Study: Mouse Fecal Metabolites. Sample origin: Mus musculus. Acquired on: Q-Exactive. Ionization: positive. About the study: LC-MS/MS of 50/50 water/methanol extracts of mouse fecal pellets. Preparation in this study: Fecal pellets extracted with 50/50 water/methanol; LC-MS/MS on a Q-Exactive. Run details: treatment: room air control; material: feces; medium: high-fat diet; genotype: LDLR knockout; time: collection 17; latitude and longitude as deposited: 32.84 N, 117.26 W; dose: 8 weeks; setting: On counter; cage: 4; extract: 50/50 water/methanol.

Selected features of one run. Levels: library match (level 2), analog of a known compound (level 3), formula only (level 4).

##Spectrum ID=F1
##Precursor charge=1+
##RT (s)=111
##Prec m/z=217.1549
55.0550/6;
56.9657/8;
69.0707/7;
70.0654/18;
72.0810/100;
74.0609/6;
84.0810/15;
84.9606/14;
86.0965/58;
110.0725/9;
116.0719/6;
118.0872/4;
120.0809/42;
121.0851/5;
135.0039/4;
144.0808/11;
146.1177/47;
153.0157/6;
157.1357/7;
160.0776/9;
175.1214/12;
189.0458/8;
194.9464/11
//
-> Ion C10H21N2O3+, likely [M+H]+ of C10H20N2O3; structure open. Likely class: Carboxylic acids and derivatives.
Annotated peaks: 55.0550 = C4H7+ | 69.0707 = C5H9+ | 70.0654 = C4H8N+ | 72.0810 = C4H10N+ | 74.0609 = C3H8NO+ | 84.0810 = C5H10N+ | 86.0965 = C5H12N+ | 116.0719 = C5H10NO2+ | 118.0872 = C5H12NO2+ (loss of C5H9NO) | 120.0809 = C8H10N+ (loss of C2H11NO3) | 146.1177 = C7H16NO2+ (loss of C3H5NO)

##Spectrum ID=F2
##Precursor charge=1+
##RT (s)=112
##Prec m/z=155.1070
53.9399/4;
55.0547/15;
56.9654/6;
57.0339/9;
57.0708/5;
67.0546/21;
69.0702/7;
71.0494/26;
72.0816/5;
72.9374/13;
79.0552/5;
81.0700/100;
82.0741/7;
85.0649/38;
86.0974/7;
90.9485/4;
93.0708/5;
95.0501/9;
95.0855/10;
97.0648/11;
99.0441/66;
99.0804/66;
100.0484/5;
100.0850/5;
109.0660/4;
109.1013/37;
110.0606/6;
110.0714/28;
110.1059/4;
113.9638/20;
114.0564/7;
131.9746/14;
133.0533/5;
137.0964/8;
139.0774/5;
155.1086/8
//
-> The ion is C9H15O2+.
Annotated peaks: 55.0547 = C4H7+ | 57.0339 = C3H5O+ (loss of C6H10O) | 57.0708 = C4H9+ (loss of C5H6O2) | 67.0546 = C5H7+ (loss of C4H8O2) | 69.0702 = C5H9+ (loss of C4H6O2) | 71.0494 = C4H7O+ (loss of C5H8O) | 79.0552 = C6H7+ (loss of C3H8O2) | 81.0700 = C6H9+ (loss of C3H6O2) | 85.0649 = C5H9O+ (loss of C4H6O) | 93.0708 = C7H9+ (loss of C2H6O2) | 95.0501 = C6H7O+ (loss of C3H8O) | 95.0855 = C7H11+ (loss of C2H4O2) | 97.0648 = C6H9O+ (loss of C3H6O) | 99.0441 = C5H7O2+ (loss of C4H8) | 99.0804 = C6H11O+ (loss of C3H4O) | 109.0660 = C7H9O+ (loss of C2H6O) | 109.1013 = C8H13+ (loss of CH2O2) | 137.0964 = C9H13O+ (loss of H2O) | 155.1086 = C9H15O2+ (precursor)

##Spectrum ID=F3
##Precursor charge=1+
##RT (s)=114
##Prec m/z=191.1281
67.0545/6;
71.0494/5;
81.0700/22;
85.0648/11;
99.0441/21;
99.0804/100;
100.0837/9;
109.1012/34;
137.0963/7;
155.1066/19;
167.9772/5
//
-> Ion C9H19O4+, likely [M+H]+ of C9H18O4; structure open.
Annotated peaks: 67.0545 = C5H7+ | 71.0494 = C4H7O+ | 81.0700 = C6H9+ | 85.0648 = C5H9O+ | 99.0441 = C5H7O2+ (loss of C4H12O2) | 99.0804 = C6H11O+ (loss of C3H8O3) | 109.1012 = C8H13+ (loss of CH6O4) | 137.0963 = C9H13O+ (loss of 3 H2O) | 155.1066 = C9H15O2+ (loss of 2 H2O)

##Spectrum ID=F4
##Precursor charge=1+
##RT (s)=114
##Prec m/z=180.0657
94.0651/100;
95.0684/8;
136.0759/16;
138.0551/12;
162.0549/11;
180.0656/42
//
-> [M+H]+ of 4-Acetamidobenzoic acid (C9H9NO3); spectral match. CC(=O)Nc1ccc(C(=O)O)cc1. (Benzene and substituted derivatives).
Annotated peaks: 94.0651 = C6H8N+ (loss of C3H2O3) | 136.0759 = C8H10NO+ (loss of CO2) | 138.0551 = C7H8NO2+ (loss of C2H2O) | 162.0549 = C9H8NO2+ (loss of H2O) | 180.0656 = C9H10NO3+ (precursor)

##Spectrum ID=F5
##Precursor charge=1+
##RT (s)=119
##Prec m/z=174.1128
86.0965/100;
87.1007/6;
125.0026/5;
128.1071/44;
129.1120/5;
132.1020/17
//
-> C8H15NO3, seen as [M+H]+. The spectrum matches N-acetyl-l-leucine, CC(=O)NC(CC(C)C)C(=O)O (MSI level 2). Alternative with the same formula: N-Acetyl-D-allo-isoleucine (CCC(C)C(NC(C)=O)C(=O)O).
Annotated peaks: 86.0965 = C5H12N+ (loss of C3H4O3) | 128.1071 = C7H14NO+ (loss of CH2O2) | 132.1020 = C6H14NO2+ (loss of C2H2O)

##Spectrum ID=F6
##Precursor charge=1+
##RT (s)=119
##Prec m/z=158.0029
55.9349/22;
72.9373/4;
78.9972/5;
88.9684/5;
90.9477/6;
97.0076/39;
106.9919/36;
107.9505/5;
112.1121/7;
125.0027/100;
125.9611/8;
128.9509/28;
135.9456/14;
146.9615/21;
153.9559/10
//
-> Unassigned.

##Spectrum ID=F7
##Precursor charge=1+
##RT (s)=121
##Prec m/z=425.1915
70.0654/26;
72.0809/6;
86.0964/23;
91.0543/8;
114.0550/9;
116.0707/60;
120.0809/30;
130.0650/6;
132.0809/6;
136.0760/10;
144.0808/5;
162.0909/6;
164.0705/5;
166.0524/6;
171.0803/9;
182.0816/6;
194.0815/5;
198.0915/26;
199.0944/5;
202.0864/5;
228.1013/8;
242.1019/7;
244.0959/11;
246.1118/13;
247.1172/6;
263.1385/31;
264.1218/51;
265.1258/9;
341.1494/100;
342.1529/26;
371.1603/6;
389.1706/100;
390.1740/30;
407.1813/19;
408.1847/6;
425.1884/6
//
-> Ion C20H29N2O8+, likely [M+H]+ of C20H28N2O8; structure open. Likely class: Carboxylic acids and derivatives.
Candidates for C20H28N2O8 [M+H]+, with the chance of each: O=C(CNC(Cc1ccccc1)C(=O)N1CCCC1C(=O)O)C(O)C(O)C(O)CO (in silico) 13% | O=C(O)C1CCCN1C(=O)C(Cc1ccccc1)NCC1(O)OC(CO)C(O)C1O (in silico) 4% | none of these 83%
Annotated peaks: 70.0654 = C4H8N+ | 72.0809 = C4H10N+ | 86.0964 = C5H12N+ | 91.0543 = C7H7+ | 114.0550 = C5H8NO2+ | 116.0707 = C5H10NO2+ | 120.0809 = C8H10N+ | 130.0650 = C9H8N+ | 132.0809 = C9H10N+ | 136.0760 = C8H10NO+ | 144.0808 = C10H10N+ | 162.0909 = C10H12NO+ | 164.0705 = C9H10NO2+ | 171.0803 = C12H11O+ | 182.0816 = C9H12NO3+ | 194.0815 = C10H12NO3+ | 198.0915 = C13H12NO+ | 202.0864 = C12H12NO2+ | 228.1013 = C14H14NO2+ | 242.1019 = C11H16NO5+ | 244.0959 = C14H14NO3+ | 246.1118 = C14H16NO3+ | 263.1385 = C14H19N2O3+ | 264.1218 = C14H18NO4+ | 341.1494 = C19H21N2O4+ (loss of CH8O4) | 371.1603 = C20H23N2O5+ (loss of 3 H2O) | 389.1706 = C20H25N2O6+ (loss of 2 H2O) | 407.1813 = C20H27N2O7+ (loss of H2O) | 425.1884 = C20H29N2O8+ (precursor)

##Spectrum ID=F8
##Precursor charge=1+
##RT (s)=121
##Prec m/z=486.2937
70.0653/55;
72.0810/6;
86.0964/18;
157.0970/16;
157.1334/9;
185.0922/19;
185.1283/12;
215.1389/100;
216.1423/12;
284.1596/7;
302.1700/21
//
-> Ion C22H40N5O7+, likely [M+H]+ of C22H39N5O7; structure open. Likely class: Polypeptides.
Candidates for C22H39N5O7 [M+H]+, with the chance of each: CC(C)CC(NC(=O)C(C)N)C(=O)NC(CO)C(=O)N1CCCC1C(=O)NC(C(=O)O)C(C)C (in silico) 6% | CC(C)CC(N)C(=O)NC(C)C(=O)NC(CO)C(=O)N1CCCC1C(=O)NC(C(=O)O)C(C)C (in silico) 6% | none of these 88%
Annotated peaks: 70.0653 = C4H8N+ | 72.0810 = C4H10N+ | 86.0964 = C5H12N+ | 157.0970 = C7H13N2O2+ | 157.1334 = C8H17N2O+ | 185.0922 = C8H13N2O3+ | 185.1283 = C9H17N2O2+ | 215.1389 = C10H19N2O3+ | 284.1596 = C13H22N3O4+ | 302.1700 = C13H24N3O5+

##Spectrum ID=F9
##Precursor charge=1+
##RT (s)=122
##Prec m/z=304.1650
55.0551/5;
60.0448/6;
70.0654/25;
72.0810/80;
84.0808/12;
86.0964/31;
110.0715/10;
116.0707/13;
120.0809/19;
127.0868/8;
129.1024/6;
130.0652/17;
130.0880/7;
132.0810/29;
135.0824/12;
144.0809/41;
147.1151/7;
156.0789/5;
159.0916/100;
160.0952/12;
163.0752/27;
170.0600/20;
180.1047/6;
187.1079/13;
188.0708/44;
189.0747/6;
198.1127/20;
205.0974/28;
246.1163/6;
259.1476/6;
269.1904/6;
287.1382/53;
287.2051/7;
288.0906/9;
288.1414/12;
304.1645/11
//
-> [M+H]+ of C16H21N3O3. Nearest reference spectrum Val-trp, CC(C)C(N)C(=O)NC(Cc1c[nH]c2ccccc12)C(=O)O; the fit is partial, so an isomer is as likely.
Annotated peaks: 55.0551 = C4H7+ | 60.0448 = C2H6NO+ | 70.0654 = C4H8N+ | 72.0810 = C4H10N+ | 84.0808 = C5H10N+ | 86.0964 = C5H12N+ | 110.0715 = C5H8N3+ | 116.0707 = C5H10NO2+ | 120.0809 = C8H10N+ | 127.0868 = C6H11N2O+ | 129.1024 = C6H13N2O+ | 130.0652 = C9H8N+ | 132.0810 = C9H10N+ | 144.0809 = C10H10N+ | 159.0916 = C10H11N2+ | 163.0752 = C10H11O2+ | 170.0600 = C11H8NO+ | 188.0708 = C11H10NO2+ | 205.0974 = C11H13N2O2+ (loss of C5H9NO) | 287.1382 = C16H19N2O3+ (loss of NH3) | 304.1645 = C16H22N3O3+ (precursor)

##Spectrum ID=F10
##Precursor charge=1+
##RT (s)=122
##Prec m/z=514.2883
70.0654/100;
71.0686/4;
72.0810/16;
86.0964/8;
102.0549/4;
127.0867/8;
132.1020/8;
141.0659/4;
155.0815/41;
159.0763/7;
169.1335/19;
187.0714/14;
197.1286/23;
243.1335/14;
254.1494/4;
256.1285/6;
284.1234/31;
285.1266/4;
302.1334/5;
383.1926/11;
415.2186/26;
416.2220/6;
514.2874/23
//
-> Ion C23H40N5O8+, likely [M+H]+ of C23H39N5O8; structure open.
Candidates for C23H39N5O8 [M+H]+, with the chance of each: CC(C)CC(NC(=O)C(CCC(=O)O)NC(=O)CNC(=O)C1CCCN1C(=O)C(N)C(C)C)C(=O)O (in silico) 9% | CCC(C)C(NC(=O)C(CCC(=O)O)NC(=O)CNC(=O)C1CCCN1C(=O)C(N)C(C)C)C(=O)O (in silico) 4% | none of these 87%
Annotated peaks: 70.0654 = C4H8N+ | 72.0810 = C4H10N+ | 86.0964 = C5H12N+ | 102.0549 = C4H8NO2+ | 127.0867 = C6H11N2O+ | 132.1020 = C6H14NO2+ | 141.0659 = C6H9N2O2+ | 155.0815 = C7H11N2O2+ | 159.0763 = C6H11N2O3+ | 169.1335 = C9H17N2O+ | 187.0714 = C7H11N2O4+ | 197.1286 = C10H17N2O2+ | 243.1335 = C11H19N2O4+ | 254.1494 = C12H20N3O3+ | 256.1285 = C11H18N3O4+ | 284.1234 = C12H18N3O5+ | 302.1334 = C12H20N3O6+ | 383.1926 = C17H27N4O6+ | 415.2186 = C18H31N4O7+ (loss of C5H9NO) | 514.2874 = C23H40N5O8+ (precursor)

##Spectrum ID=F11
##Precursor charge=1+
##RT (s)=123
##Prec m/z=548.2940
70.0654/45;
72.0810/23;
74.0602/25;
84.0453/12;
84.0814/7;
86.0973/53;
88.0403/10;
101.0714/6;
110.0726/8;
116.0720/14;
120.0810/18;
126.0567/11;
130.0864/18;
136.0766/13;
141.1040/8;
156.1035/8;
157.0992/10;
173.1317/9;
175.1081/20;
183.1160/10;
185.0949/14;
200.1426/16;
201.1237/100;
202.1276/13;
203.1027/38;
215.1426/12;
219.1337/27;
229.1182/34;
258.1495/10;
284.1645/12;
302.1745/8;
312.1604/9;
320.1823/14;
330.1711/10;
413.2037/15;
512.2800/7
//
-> Ion C23H42N5O10+, likely [M+H]+ of C23H41N5O10; structure open.
Annotated peaks: 70.0654 = C4H8N+ | 72.0810 = C4H10N+ | 74.0602 = C3H8NO+ | 84.0453 = C4H6NO+ | 84.0814 = C5H10N+ | 86.0973 = C5H12N+ | 88.0403 = C3H6NO2+ | 101.0714 = C4H9N2O+ | 120.0810 = C8H10N+ | 130.0864 = C6H12NO2+ | 136.0766 = C8H10NO+ | 173.1317 = C13H17+ | 175.1081 = C7H15N2O3+ | 183.1160 = C14H15+ | 200.1426 = C14H18N+ | 201.1237 = C9H17N2O3+ | 203.1027 = C8H15N2O4+ | 215.1426 = C15H19O+ | 219.1337 = C9H19N2O4+ | 229.1182 = C10H17N2O4+ | 258.1495 = C16H20NO2+ | 284.1645 = C18H22NO2+ | 320.1823 = C13H26N3O6+ | 413.2037 = C18H29N4O7+

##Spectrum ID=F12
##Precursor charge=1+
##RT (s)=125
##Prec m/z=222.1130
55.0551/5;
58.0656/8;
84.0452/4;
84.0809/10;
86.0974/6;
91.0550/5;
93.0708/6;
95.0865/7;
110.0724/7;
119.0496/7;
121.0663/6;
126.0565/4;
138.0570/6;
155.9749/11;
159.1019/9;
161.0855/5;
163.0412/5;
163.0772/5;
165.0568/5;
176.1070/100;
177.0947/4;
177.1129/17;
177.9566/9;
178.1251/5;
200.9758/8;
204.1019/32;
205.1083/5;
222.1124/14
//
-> Ion C12H16NO3+, likely [M+H]+ of C12H15NO3; structure open.
Annotated peaks: 55.0551 = C4H7+ | 58.0656 = C3H8N+ | 84.0452 = C4H6NO+ | 84.0809 = C5H10N+ | 86.0974 = C5H12N+ | 91.0550 = C7H7+ | 93.0708 = C7H9+ | 95.0865 = C7H11+ | 119.0496 = C8H7O+ | 176.1070 = C11H14NO+ (loss of CH2O2) | 204.1019 = C12H14NO2+ (loss of H2O) | 222.1124 = C12H16NO3+ (precursor)

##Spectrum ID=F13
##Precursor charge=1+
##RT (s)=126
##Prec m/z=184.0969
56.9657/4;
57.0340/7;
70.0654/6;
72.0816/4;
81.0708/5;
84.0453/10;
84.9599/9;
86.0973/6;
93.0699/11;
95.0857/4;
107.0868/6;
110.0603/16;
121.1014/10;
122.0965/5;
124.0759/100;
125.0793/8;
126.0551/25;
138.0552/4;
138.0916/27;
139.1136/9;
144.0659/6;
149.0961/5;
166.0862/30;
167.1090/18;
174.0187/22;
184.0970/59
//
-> Ion C9H14NO3+, likely [M+H]+ of C9H13NO3; structure open.
Candidates for C9H13NO3 [M+H]+, with the chance of each: CC1(C)OC(=O)C2C(=O)NCCC21 7% | O=C(O)CC12CCCN1C(=O)CC2 (in silico) 4% | none of these 89%
Annotated peaks: 57.0340 = C3H5O+ | 70.0654 = C4H8N+ | 72.0816 = C4H10N+ | 81.0708 = C6H9+ | 84.0453 = C4H6NO+ | 86.0973 = C5H12N+ (loss of C4H2O3) | 93.0699 = C7H9+ (loss of C2H5NO3) | 95.0857 = C7H11+ (loss of C2H3NO3) | 107.0868 = C8H11+ (loss of CH3NO3) | 110.0603 = C6H8NO+ (loss of C3H6O2) | 122.0965 = C8H12N+ (loss of CH2O3) | 124.0759 = C7H10NO+ (loss of C2H4O2) | 126.0551 = C6H8NO2+ (loss of C3H6O) | 138.0552 = C7H8NO2+ (loss of C2H6O) | 138.0916 = C8H12NO+ (loss of CH2O2) | 144.0659 = C6H10NO3+ (loss of C3H4) | 166.0862 = C9H12NO2+ (loss of H2O) | 184.0970 = C9H14NO3+ (precursor)

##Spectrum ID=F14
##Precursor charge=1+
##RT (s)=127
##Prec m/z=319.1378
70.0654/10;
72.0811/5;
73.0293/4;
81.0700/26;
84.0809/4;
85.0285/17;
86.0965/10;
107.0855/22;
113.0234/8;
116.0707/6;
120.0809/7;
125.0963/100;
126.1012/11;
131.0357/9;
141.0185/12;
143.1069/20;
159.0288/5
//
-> The ion is C14H23O8+.
Annotated peaks: 73.0293 = C3H5O2+ | 81.0700 = C6H9+ | 85.0285 = C4H5O2+ | 107.0855 = C8H11+ | 113.0234 = C5H5O3+ | 125.0963 = C8H13O+ | 141.0185 = C6H5O4+ | 143.1069 = C8H15O2+ | 159.0288 = C6H7O5+

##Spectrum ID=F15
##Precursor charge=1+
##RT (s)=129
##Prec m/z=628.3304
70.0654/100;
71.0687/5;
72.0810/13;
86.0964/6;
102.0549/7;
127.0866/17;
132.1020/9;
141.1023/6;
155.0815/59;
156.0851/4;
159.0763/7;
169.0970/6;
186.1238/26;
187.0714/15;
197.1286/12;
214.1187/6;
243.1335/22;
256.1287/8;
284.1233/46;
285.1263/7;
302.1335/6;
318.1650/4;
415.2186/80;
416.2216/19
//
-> Ion C27H46N7O10+, likely [M+H]+ of C27H45N7O10; structure open. Likely class: Carboxylic acids and derivatives.
Annotated peaks: 70.0654 = C4H8N+ | 72.0810 = C4H10N+ | 86.0964 = C5H12N+ | 102.0549 = C4H8NO2+ | 127.0866 = C6H11N2O+ | 132.1020 = C6H14NO2+ | 141.1023 = C7H13N2O+ | 155.0815 = C7H11N2O2+ | 159.0763 = C6H11N2O3+ | 169.0970 = C8H13N2O2+ | 186.1238 = C8H16N3O2+ | 197.1286 = C10H17N2O2+ | 214.1187 = C9H16N3O3+ | 302.1335 = C12H20N3O6+ | 415.2186 = C18H31N4O7+

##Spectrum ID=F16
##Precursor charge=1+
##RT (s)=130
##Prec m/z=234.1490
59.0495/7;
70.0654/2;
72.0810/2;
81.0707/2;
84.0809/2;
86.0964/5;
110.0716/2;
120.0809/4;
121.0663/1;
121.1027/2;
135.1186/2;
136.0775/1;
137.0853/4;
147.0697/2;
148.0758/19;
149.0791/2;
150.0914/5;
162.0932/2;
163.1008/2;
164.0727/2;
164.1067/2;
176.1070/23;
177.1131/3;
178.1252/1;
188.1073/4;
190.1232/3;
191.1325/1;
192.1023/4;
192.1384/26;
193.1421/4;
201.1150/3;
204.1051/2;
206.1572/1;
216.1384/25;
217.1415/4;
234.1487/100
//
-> The ion is C14H20NO2+.
Annotated peaks: 59.0495 = C3H7O+ | 70.0654 = C4H8N+ | 72.0810 = C4H10N+ | 81.0707 = C6H9+ | 84.0809 = C5H10N+ | 86.0964 = C5H12N+ | 120.0809 = C8H10N+ | 148.0758 = C9H10NO+ (loss of C5H10O) | 150.0914 = C9H12NO+ (loss of C5H8O) | 164.1067 = C10H14NO+ (loss of C4H6O) | 176.1070 = C11H14NO+ (loss of C3H6O) | 188.1073 = C12H14NO+ (loss of C2H6O) | 190.1232 = C12H16NO+ (loss of C2H4O) | 192.1023 = C11H14NO2+ (loss of C3H6) | 192.1384 = C12H18NO+ (loss of C2H2O) | 216.1384 = C14H18NO+ (loss of H2O) | 234.1487 = C14H20NO2+ (precursor)

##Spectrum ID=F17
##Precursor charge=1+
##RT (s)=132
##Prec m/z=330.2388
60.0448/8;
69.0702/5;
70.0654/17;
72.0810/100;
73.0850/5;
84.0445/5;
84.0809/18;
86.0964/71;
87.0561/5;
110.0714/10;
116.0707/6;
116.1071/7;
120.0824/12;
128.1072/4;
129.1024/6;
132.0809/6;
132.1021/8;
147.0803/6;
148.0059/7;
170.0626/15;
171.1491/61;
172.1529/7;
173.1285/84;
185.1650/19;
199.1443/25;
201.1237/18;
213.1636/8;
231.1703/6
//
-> Ion C16H32N3O4+, likely [M+H]+ of C16H31N3O4; structure open.
Candidates for C16H31N3O4 [M+H]+, with the chance of each: Val-Val-Ile, CCC(C)C(NC(=O)C(NC(=O)C(N)C(C)C)C(C)C)C(=O)O 30% | Val-Val-Leu, CC(C)CC(NC(=O)C(NC(=O)C(N)C(C)C)C(C)C)C(=O)O 9% | none of these 61%
Annotated peaks: 60.0448 = C2H6NO+ | 69.0702 = C5H9+ | 70.0654 = C4H8N+ | 72.0810 = C4H10N+ | 84.0445 = C4H6NO+ | 84.0809 = C5H10N+ | 86.0964 = C5H12N+ | 87.0561 = C3H7N2O+ | 110.0714 = C5H8N3+ | 116.0707 = C5H10NO2+ | 116.1071 = C6H14NO+ | 128.1072 = C7H14NO+ | 129.1024 = C6H13N2O+ | 132.0809 = C9H10N+ | 132.1021 = C6H14NO2+ | 147.0803 = C10H11O+ | 171.1491 = C9H19N2O+ | 173.1285 = C8H17N2O2+ | 185.1650 = C10H21N2O+ | 199.1443 = C10H19N2O2+ | 201.1237 = C9H17N2O3+ | 231.1703 = C11H23N2O3+ (loss of C5H9NO)

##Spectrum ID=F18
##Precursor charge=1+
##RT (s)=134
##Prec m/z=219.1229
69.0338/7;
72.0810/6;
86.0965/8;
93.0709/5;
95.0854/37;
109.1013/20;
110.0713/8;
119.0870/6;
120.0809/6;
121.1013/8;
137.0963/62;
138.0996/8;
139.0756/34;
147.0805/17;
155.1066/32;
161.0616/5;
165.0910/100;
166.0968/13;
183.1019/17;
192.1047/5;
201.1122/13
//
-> Ion C10H19O5+, likely [M+H]+ of C10H18O5; structure open.
Candidates for C10H18O5 [M+H]+, with the chance of each: Hydroxysebacic acid, O=C(O)CCCCCCC(O)CC(=O)O 7% | 5-Hydroxysebacate, O=C(O)CCCCC(O)CCCC(=O)O 4% | none of these 89%
Annotated peaks: 69.0338 = C4H5O+ | 93.0709 = C7H9+ | 95.0854 = C7H11+ | 109.1013 = C8H13+ | 121.1013 = C9H13+ (loss of CH6O5) | 137.0963 = C9H13O+ (loss of CH6O4) | 139.0756 = C8H11O2+ (loss of C2H8O3) | 147.0805 = C10H11O+ (loss of H8O4) | 155.1066 = C9H15O2+ (loss of CH2O2 + H2O) | 165.0910 = C10H13O2+ (loss of 3 H2O) | 183.1019 = C10H15O3+ (loss of 2 H2O) | 201.1122 = C10H17O4+ (loss of H2O)
